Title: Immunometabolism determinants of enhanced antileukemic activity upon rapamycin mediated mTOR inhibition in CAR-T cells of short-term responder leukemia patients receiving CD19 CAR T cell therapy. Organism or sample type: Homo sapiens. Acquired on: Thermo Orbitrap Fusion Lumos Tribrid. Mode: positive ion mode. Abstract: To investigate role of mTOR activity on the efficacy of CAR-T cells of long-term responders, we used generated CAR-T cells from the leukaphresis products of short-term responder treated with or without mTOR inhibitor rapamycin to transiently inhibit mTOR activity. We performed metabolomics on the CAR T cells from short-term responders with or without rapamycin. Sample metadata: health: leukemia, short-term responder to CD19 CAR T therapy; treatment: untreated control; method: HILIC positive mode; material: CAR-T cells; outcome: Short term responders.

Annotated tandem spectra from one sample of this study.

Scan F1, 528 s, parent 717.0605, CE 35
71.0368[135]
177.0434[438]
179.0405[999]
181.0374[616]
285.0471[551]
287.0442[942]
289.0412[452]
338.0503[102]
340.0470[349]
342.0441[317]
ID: Not annotated.

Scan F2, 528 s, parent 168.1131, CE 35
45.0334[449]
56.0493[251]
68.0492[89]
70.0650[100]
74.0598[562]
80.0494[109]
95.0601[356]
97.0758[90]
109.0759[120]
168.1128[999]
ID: Composition C8H14N3O+; not identified further. Estimated probability 0.96.
Peak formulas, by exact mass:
  m/z 45.0334 C2H5O+
  m/z 56.0493 C3H6N+
  m/z 68.0492 C4H6N+
  m/z 70.0650 C4H8N+
  m/z 74.0598 C3H8NO+
  m/z 80.0494 C5H6N+
  m/z 95.0601 C5H7N2+
  m/z 97.0758 C5H9N2+
  m/z 109.0759 C6H9N2+
  m/z 168.1128 precursor

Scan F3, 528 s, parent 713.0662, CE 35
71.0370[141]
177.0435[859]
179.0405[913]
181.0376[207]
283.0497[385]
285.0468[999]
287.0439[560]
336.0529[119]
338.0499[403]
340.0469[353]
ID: No confident match or formula.

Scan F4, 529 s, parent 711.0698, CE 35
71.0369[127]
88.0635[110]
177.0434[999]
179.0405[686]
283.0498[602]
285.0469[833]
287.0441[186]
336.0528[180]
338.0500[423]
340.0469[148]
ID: Not annotated.

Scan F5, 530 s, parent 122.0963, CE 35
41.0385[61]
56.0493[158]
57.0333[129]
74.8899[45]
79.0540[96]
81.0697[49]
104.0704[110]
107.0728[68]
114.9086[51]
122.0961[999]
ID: Composition C8H12N+; not identified further. Estimated probability 0.99.
Peak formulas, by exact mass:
  m/z 41.0385 C3H5+
  m/z 56.0493 C3H6N+
  m/z 79.0540 C6H7+
  m/z 81.0697 C6H9+
  m/z 107.0728 C7H9N+•
  m/z 122.0961 precursor

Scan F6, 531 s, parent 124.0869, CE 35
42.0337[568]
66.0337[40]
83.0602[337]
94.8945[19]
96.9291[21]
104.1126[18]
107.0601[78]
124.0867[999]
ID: Composition C6H10N3+; not identified further. Estimated probability 1.00.
Peak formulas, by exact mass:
  m/z 42.0337 C2H4N+
  m/z 66.0337 C4H4N+
  m/z 83.0602 C4H7N2+
  m/z 107.0601 C6H7N2+
  m/z 124.0867 precursor

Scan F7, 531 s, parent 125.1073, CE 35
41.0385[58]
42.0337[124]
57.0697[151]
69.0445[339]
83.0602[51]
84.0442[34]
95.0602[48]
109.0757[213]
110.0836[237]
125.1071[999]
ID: Composition C7H13N2+; not identified further. Estimated probability 1.00.
Peak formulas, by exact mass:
  m/z 41.0385 C3H5+
  m/z 42.0337 C2H4N+
  m/z 57.0697 C4H9+
  m/z 69.0445 C3H5N2+
  m/z 83.0602 C4H7N2+
  m/z 95.0602 C5H7N2+
  m/z 109.0757 C6H9N2+
  m/z 125.1071 precursor

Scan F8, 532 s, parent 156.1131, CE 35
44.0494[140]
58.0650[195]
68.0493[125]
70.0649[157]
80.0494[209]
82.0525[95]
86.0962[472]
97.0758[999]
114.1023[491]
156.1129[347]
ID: Composition C7H14N3O+; not identified further. Estimated probability 0.98.
Peak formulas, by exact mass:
  m/z 44.0494 C2H6N+
  m/z 58.0650 C3H8N+
  m/z 68.0493 C4H6N+
  m/z 70.0649 C4H8N+
  m/z 80.0494 C5H6N+
  m/z 86.0962 C5H12N+
  m/z 97.0758 C5H9N2+
  m/z 114.1023 C5H12N3+
  m/z 156.1129 precursor

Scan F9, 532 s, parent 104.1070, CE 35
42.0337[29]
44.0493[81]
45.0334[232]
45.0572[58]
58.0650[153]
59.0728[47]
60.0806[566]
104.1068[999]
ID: Level 2: Choline | C5H14NO | [M]+ | C[N+](C)(C)CCO.
Peak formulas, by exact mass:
  m/z 42.0337 C2H4N+
  m/z 44.0493 C2H6N+
  m/z 45.0334 C2H5O+
  m/z 58.0650 C3H8N+ dimethyliminium
  m/z 60.0806 C3H10N+ protonated trimethylamine
  m/z 104.1068 precursor

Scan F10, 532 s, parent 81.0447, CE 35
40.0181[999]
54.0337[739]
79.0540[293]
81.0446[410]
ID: Composition C4H5N2+; not identified further. Possibly formed in the source. Estimated probability 1.00.
Peak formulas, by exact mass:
  m/z 40.0181 C2H2N+
  m/z 54.0337 C3H4N+
  m/z 81.0446 precursor

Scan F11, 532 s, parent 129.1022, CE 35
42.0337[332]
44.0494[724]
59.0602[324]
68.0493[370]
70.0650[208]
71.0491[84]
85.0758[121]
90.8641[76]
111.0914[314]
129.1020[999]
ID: C6H13N2O+; most likely C6H12N2O as [M+H]+. No structure assigned. Estimated probability 0.83.
Possible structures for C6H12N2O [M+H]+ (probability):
  CC1=NC(C)CC(O)N1 (in silico) 10%
  N-ethenyl-2-hydroxy-N'-methylpropanimidamide, C=CNC(=NC)C(C)O 4%
  other 86%
Peak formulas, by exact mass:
  m/z 42.0337 C2H4N+
  m/z 44.0494 C2H6N+
  m/z 59.0602 C2H7N2+
  m/z 68.0493 C4H6N+
  m/z 70.0650 C4H8N+
  m/z 71.0491 C4H7O+
  m/z 85.0758 C4H9N2+
  m/z 111.0914 C6H11N2+
  m/z 129.1020 precursor

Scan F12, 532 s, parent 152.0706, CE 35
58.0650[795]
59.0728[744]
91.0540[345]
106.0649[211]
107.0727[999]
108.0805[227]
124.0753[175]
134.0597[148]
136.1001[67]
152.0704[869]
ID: Composition C8H10NO2+; not identified further. Estimated probability 1.00.
Peak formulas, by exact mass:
  m/z 91.0540 C7H7+
  m/z 106.0649 C7H8N+
  m/z 107.0727 C7H9N+•
  m/z 108.0805 C7H10N+
  m/z 124.0753 C7H10NO+
  m/z 134.0597 C8H8NO+
  m/z 152.0704 precursor

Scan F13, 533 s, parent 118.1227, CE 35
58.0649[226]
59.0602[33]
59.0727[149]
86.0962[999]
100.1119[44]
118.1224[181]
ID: Composition C6H16NO+; not identified further. Estimated probability 1.00.
Peak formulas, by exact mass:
  m/z 58.0649 C3H8N+
  m/z 86.0962 C5H12N+
  m/z 100.1119 C6H14N+
  m/z 118.1224 precursor

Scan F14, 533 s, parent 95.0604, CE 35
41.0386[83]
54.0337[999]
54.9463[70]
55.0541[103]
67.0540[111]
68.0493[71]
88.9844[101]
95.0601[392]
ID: Composition C5H7N2+; not identified further. Estimated probability 1.00.
Peak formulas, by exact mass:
  m/z 41.0386 C3H5+
  m/z 54.0337 C3H4N+
  m/z 55.0541 C4H7+
  m/z 68.0493 C4H6N+
  m/z 95.0601 precursor

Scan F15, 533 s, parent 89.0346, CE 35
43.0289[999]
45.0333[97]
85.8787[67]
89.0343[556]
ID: C2H5N2O2+; most likely C2H4N2O2 as [M+H]+. No structure assigned. Estimated probability 0.98.

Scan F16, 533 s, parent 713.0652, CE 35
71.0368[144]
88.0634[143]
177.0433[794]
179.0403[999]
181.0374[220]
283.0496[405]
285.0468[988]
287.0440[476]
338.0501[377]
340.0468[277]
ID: Unassigned.

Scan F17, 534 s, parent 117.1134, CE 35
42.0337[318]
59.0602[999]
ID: Composition C4H13N4+; not identified further. Class: Organonitrogen compounds. Estimated probability 0.99.
Peak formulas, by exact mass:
  m/z 42.0337 C2H4N+
  m/z 59.0602 C2H7N2+

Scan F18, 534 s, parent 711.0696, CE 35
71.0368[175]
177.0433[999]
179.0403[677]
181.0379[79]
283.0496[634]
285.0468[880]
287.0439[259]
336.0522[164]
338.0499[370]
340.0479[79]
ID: No annotation.

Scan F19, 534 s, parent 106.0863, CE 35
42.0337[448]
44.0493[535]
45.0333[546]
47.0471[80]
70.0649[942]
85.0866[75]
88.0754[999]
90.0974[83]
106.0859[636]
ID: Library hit: Diethanolamine; C4H11NO2; [M+H]+; OCCNCCO.
Peak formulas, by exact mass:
  m/z 42.0337 C2H4N+
  m/z 44.0493 C2H6N+
  m/z 45.0333 C2H5O+
  m/z 70.0649 C4H8N+
  m/z 88.0754 C4H10NO+
  m/z 106.0859 precursor

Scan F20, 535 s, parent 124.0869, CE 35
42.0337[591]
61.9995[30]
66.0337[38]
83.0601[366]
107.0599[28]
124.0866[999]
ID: Composition C6H10N3+; not identified further. Estimated probability 0.98.
Peak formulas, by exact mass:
  m/z 42.0337 C2H4N+
  m/z 66.0337 C4H4N+
  m/z 83.0601 C4H7N2+
  m/z 107.0599 C6H7N2+
  m/z 124.0866 precursor

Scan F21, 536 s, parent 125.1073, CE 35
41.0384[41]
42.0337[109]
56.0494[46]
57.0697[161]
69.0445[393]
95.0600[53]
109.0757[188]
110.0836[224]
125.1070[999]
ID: Composition C7H13N2+; not identified further. Estimated probability 1.00.
Peak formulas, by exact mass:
  m/z 41.0384 C3H5+
  m/z 42.0337 C2H4N+
  m/z 56.0494 C3H6N+
  m/z 57.0697 C4H9+
  m/z 69.0445 C3H5N2+
  m/z 95.0600 C5H7N2+
  m/z 109.0757 C6H9N2+
  m/z 125.1070 precursor

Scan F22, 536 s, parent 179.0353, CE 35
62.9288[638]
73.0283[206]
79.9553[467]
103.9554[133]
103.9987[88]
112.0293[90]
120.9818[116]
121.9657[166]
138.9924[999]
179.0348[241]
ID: Unknown.

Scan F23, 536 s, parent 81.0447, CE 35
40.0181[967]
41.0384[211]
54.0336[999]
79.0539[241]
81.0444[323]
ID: Composition C4H5N2+; not identified further. Estimated probability 1.00.
Peak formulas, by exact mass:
  m/z 40.0181 C2H2N+
  m/z 41.0384 C3H5+
  m/z 54.0336 C3H4N+
  m/z 81.0444 precursor

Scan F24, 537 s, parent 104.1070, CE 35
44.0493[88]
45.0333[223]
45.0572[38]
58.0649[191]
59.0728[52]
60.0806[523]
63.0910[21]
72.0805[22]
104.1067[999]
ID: Level 2: Choline | C5H14NO | [M]+ | C[N+](C)(C)CCO.
Peak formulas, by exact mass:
  m/z 44.0493 C2H6N+
  m/z 45.0333 C2H5O+
  m/z 58.0649 C3H8N+ dimethyliminium
  m/z 60.0806 C3H10N+ protonated trimethylamine
  m/z 104.1067 precursor

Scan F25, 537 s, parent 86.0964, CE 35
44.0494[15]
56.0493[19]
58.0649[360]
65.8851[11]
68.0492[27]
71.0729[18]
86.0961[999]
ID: Composition C5H12N+; not identified further. Estimated probability 1.00.
Peak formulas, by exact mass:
  m/z 44.0494 C2H6N+
  m/z 56.0493 C3H6N+
  m/z 58.0649 C3H8N+
  m/z 86.0961 precursor

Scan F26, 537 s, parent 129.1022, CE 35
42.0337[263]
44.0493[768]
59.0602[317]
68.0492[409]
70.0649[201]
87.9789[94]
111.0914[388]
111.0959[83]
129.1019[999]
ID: C6H13N2O+; most likely C6H12N2O as [M+H]+. No structure assigned. Estimated probability 0.83.
Possible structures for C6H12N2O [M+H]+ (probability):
  CC1=NC(C)CC(O)N1 (in silico) 10%
  N-ethenyl-2-hydroxy-N'-methylpropanimidamide, C=CNC(=NC)C(C)O 4%
  other 86%
Peak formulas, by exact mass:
  m/z 42.0337 C2H4N+
  m/z 44.0493 C2H6N+
  m/z 59.0602 C2H7N2+
  m/z 68.0492 C4H6N+
  m/z 70.0649 C4H8N+
  m/z 111.0914 C6H11N2+
  m/z 129.1019 precursor

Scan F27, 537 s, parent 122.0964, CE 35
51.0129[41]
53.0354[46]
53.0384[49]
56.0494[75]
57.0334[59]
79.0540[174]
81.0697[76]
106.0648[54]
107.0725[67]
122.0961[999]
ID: Composition C8H12N+; not identified further. Estimated probability 1.00.
Peak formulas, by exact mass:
  m/z 53.0384 C4H5+
  m/z 56.0494 C3H6N+
  m/z 79.0540 C6H7+
  m/z 81.0697 C6H9+
  m/z 106.0648 C7H8N+
  m/z 107.0725 C7H9N+•
  m/z 122.0961 precursor

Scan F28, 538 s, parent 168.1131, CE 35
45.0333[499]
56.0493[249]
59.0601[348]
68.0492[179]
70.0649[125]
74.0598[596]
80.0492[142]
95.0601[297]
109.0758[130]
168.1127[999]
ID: Composition C8H14N3O+; not identified further. Estimated probability 0.96.
Peak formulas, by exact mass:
  m/z 45.0333 C2H5O+
  m/z 56.0493 C3H6N+
  m/z 59.0601 C2H7N2+
  m/z 68.0492 C4H6N+
  m/z 70.0649 C4H8N+
  m/z 74.0598 C3H8NO+
  m/z 80.0492 C5H6N+
  m/z 95.0601 C5H7N2+
  m/z 109.0758 C6H9N2+
  m/z 168.1127 precursor

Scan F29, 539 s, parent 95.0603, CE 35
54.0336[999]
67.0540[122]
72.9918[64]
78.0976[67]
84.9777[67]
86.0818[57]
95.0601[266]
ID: Composition C5H7N2+; not identified further. Estimated probability 1.00.
Peak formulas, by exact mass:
  m/z 54.0336 C3H4N+
  m/z 95.0601 precursor

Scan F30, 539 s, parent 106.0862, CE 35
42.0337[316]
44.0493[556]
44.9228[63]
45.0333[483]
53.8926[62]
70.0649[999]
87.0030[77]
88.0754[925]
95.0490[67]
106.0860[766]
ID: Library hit: Diethanolamine; C4H11NO2; [M+H]+; OCCNCCO.
Peak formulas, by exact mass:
  m/z 42.0337 C2H4N+
  m/z 44.0493 C2H6N+
  m/z 45.0333 C2H5O+
  m/z 70.0649 C4H8N+
  m/z 88.0754 C4H10NO+
  m/z 106.0860 precursor

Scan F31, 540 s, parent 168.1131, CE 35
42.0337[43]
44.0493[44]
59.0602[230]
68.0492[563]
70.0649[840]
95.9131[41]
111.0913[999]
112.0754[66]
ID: Composition C8H14N3O+; not identified further. Estimated probability 0.99.
Peak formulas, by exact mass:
  m/z 42.0337 C2H4N+
  m/z 44.0493 C2H6N+
  m/z 59.0602 C2H7N2+
  m/z 68.0492 C4H6N+
  m/z 70.0649 C4H8N+
  m/z 111.0913 C6H11N2+
  m/z 112.0754 C6H10NO+

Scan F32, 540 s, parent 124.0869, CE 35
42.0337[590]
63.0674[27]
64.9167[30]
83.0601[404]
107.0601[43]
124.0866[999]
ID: Composition C6H10N3+; not identified further. Estimated probability 1.00.
Peak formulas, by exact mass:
  m/z 42.0337 C2H4N+
  m/z 83.0601 C4H7N2+
  m/z 107.0601 C6H7N2+
  m/z 124.0866 precursor

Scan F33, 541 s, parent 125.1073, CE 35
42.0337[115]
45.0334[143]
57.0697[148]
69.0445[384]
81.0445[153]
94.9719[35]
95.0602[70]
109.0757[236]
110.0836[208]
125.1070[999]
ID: Composition C7H13N2+; not identified further. Estimated probability 1.00.
Peak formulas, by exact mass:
  m/z 42.0337 C2H4N+
  m/z 57.0697 C4H9+
  m/z 69.0445 C3H5N2+
  m/z 81.0445 C4H5N2+
  m/z 95.0602 C5H7N2+
  m/z 109.0757 C6H9N2+
  m/z 125.1070 precursor

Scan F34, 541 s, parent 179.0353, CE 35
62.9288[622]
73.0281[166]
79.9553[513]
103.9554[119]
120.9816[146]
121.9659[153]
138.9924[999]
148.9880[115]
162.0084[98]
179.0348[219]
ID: Unassigned.

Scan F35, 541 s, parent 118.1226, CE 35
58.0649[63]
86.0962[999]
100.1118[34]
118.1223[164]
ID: Composition C6H16NO+; not identified further. Estimated probability 1.00.
Peak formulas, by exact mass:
  m/z 58.0649 C3H8N+
  m/z 86.0962 C5H12N+
  m/z 118.1223 precursor

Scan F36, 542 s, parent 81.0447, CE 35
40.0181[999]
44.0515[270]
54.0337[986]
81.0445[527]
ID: Composition C4H5N2+; not identified further. Estimated probability 0.98.
Peak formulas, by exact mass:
  m/z 40.0181 C2H2N+
  m/z 54.0337 C3H4N+
  m/z 81.0445 precursor

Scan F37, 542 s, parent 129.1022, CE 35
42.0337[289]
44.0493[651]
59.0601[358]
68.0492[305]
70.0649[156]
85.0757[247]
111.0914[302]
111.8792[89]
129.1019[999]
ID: C6H13N2O+; most likely C6H12N2O as [M+H]+. No structure assigned. Estimated probability 0.83.
Possible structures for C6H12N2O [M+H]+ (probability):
  CC1=NC(C)CC(O)N1 (in silico) 10%
  N-ethenyl-2-hydroxy-N'-methylpropanimidamide, C=CNC(=NC)C(C)O 4%
  other 86%
Peak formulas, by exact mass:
  m/z 42.0337 C2H4N+
  m/z 44.0493 C2H6N+
  m/z 59.0601 C2H7N2+
  m/z 68.0492 C4H6N+
  m/z 70.0649 C4H8N+
  m/z 85.0757 C4H9N2+
  m/z 111.0914 C6H11N2+
  m/z 129.1019 precursor

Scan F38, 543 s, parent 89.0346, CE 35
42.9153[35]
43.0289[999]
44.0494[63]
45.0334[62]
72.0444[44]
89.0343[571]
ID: C2H5N2O2+; most likely C2H4N2O2 as [M+H]+. No structure assigned. Class: Carboxylic acids and derivatives. Estimated probability 0.99.
